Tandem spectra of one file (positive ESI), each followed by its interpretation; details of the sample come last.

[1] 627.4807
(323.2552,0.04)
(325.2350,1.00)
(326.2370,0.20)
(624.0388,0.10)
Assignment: Ion formula C34H68NaO8+; adduct and structure open. RT 7.7 min.
Peak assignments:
323.2552 = C18H36NaO3+

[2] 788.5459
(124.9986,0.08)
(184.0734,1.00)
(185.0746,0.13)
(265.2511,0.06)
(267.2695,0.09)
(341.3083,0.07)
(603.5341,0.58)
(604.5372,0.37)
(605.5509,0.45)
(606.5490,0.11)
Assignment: phosphatidylserine; PS 36:2; C42H78NO10P; [M+H]+. RT 7.7 min.
Peak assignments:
265.2511 = C18H33O+
267.2695 = C18H35O+
603.5341 = C39H71O4+ (C3H8NO6P lost)
605.5509 = C39H73O4+ (C3H6NO6P lost)

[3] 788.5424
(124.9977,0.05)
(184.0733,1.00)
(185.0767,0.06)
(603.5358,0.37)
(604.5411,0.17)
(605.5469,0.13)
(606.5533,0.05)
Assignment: Level 3: PS 36:2 | C42H78NO10P | [M+H]+. Sum composition; the individual chains are not resolved. RT 8.5 min.
Peak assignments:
603.5358 = C39H71O4+ (C3H8NO6P lost)
605.5469 = C39H73O4+ (C3H6NO6P lost)

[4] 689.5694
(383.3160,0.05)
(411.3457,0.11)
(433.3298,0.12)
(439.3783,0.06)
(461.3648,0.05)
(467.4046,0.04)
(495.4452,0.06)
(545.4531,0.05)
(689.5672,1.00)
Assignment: Tentative composition C41H78NaO6+. RT 8.9 min.
Peak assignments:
383.3160 = C23H43O4+
433.3298 = C25H46NaO4+
467.4046 = C27H56NaO4+
545.4531 = C33H62NaO4+ (C8H16O2 lost)
689.5672 = C41H78NaO6+ (precursor)

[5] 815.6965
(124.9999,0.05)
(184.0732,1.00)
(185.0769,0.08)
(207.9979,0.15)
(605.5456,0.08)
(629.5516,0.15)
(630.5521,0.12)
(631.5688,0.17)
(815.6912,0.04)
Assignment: Fragments are those of a sphingomyelin. Mass fits SM 42:1;O2, C47H95N2O6P, as [M+H]+. Only the total of carbons and double bonds is known. RT 9.1 min.
Peak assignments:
124.9999 = C2H6O4P+
184.0732 = C5H15NO4P+
815.6912 = C47H96N2O6P+ (precursor)

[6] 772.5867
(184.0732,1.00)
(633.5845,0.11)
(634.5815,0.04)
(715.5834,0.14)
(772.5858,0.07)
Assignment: Ion formula C43H83NO8P+; adduct and structure open. RT 9.6 min.
Peak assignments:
184.0732 = C5H15NO4P+
633.5845 = C41H77O4+ (C2H6NO4P lost)
772.5858 = C43H83NO8P+ (precursor)

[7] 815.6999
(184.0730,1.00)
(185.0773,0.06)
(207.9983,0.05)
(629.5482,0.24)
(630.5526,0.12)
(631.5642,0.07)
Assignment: Level 3: SM 42:1;O2 | C47H95N2O6P | [M+H]+. Sum composition; the individual chains are not resolved. RT 9.8 min.
Peak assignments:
184.0730 = C5H15NO4P+

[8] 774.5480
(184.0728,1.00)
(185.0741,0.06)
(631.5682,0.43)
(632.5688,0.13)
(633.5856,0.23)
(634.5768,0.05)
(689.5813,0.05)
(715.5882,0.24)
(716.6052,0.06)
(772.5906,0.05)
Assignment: Formula only (level 4): ion C45H77NO7P+; adduct uncertain. RT 9.9 min.
Peak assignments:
184.0728 = C5H15NO4P+
633.5856 = C44H75NO+•

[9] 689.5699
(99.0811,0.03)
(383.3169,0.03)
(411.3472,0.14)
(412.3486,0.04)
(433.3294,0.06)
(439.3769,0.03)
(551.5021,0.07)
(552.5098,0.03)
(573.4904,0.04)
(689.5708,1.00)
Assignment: C41H78NaO6+; most likely C41H78O6 as [M+Na]+. No structure assigned. RT 10.3 min.
Peak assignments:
99.0811 = C6H11O+
383.3169 = C23H43O4+
411.3472 = C25H47O4+
433.3294 = C25H46NaO4+
689.5708 = C41H78NaO6+ (precursor)

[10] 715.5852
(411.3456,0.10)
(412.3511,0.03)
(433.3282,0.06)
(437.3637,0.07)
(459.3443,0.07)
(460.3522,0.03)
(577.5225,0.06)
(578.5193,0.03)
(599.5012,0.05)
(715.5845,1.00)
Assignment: C43H80NaO6+; most likely C43H80O6 as [M+Na]+. No structure assigned. RT 10.5 min.
Peak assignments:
437.3637 = C27H49O4+
459.3443 = C27H48NaO4+
599.5012 = C37H68NaO4+ (C6H12O2 lost)
715.5845 = C43H80NaO6+ (precursor)

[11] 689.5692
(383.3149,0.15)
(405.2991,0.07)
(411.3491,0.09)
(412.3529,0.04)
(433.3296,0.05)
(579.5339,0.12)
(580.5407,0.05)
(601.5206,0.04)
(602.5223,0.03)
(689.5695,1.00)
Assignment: C41H78NaO6+; most likely C41H78O6 as [M+Na]+. No structure assigned. Likely class: Glycerolipids. RT 11.0 min.
Peak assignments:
405.2991 = C23H42NaO4+
411.3491 = C25H47O4+
433.3296 = C25H46NaO4+
601.5206 = C39H69O4+ (C2H9NaO2 lost)
689.5695 = C41H78NaO6+ (precursor)

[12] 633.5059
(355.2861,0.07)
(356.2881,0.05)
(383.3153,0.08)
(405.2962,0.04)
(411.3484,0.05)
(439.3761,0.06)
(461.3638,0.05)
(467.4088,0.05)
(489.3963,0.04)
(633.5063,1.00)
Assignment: Tentative composition C37H70NaO6+. RT 13.1 min.
Peak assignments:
355.2861 = C21H39O4+
405.2962 = C23H42NaO4+
411.3484 = C25H47O4+
633.5063 = C37H70NaO6+ (precursor)

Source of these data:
Source given for the study: food metagenome
Instrument: maXis
Run details: extract: ethanol; method: C18 RP-UHPLC, Bruker maXis Impact Q-TOF, positive mode LC-MS/MS; material: food and beverage
Study: Global Foodomics dataset 3500
Keywords: food
